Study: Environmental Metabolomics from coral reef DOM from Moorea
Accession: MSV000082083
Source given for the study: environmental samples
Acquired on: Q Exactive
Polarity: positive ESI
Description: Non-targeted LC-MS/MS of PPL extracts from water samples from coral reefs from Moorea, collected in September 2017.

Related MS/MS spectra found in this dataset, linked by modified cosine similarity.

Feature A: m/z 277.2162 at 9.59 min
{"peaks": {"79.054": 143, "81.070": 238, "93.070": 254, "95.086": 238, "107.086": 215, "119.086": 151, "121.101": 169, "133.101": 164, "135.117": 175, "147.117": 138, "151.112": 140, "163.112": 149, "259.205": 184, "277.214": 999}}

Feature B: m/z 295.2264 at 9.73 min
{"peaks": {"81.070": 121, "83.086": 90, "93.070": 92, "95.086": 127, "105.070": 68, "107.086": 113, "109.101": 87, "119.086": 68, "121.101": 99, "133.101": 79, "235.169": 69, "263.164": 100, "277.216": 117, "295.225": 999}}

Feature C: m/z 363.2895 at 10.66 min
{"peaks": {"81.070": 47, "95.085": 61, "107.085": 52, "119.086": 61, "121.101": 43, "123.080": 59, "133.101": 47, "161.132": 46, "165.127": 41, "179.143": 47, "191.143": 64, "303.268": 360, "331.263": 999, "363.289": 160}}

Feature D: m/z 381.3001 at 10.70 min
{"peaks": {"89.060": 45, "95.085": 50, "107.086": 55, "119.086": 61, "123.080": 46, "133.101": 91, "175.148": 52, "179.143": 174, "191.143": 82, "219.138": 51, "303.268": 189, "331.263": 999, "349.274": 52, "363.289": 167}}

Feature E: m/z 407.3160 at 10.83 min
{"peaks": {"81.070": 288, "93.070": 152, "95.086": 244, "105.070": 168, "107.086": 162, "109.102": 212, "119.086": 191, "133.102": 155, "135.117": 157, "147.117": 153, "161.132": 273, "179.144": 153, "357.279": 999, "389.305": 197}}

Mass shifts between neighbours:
B vs A: delta m/z 18.010, +H2O
E vs A: delta m/z 130.100, +C7H14O2
E vs D: delta m/z 26.016, +C2H2
D vs C: delta m/z 18.011, +H2O

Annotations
A: Level 3: C18H28O2 | [M+H]+ | FA 18:4 or isomer. Double-bond position and branching are not determined. Compound class: fatty acid.
B: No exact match. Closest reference: 8-[3-oxo-2-[(E)-pent-2-enyl]cyclopenten-1-yl]octanoic acid, CCC=CCC1=C(CCCCCCCC(=O)O)CCC1=O ([M+H]+ 293.2111), shifted by +2.0157 (+H2). 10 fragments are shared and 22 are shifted. That gives C18H30O3 ([M+H]+). The formula is firmer than the structure.
E: Ion formula C25H43O4+; adduct and structure open. (p = 0.99)
D: Ion formula C23H41O4+; adduct and structure open.
C: Fragment formulas: 331.263 C22H35O2+, 303.268 C21H35O+, 191.143 C13H19O+. Ion formula C23H39O3+; adduct and structure open. (p = 1.00) Co-elutes with D, which gives this ion as a fragment: possibly formed in the source.
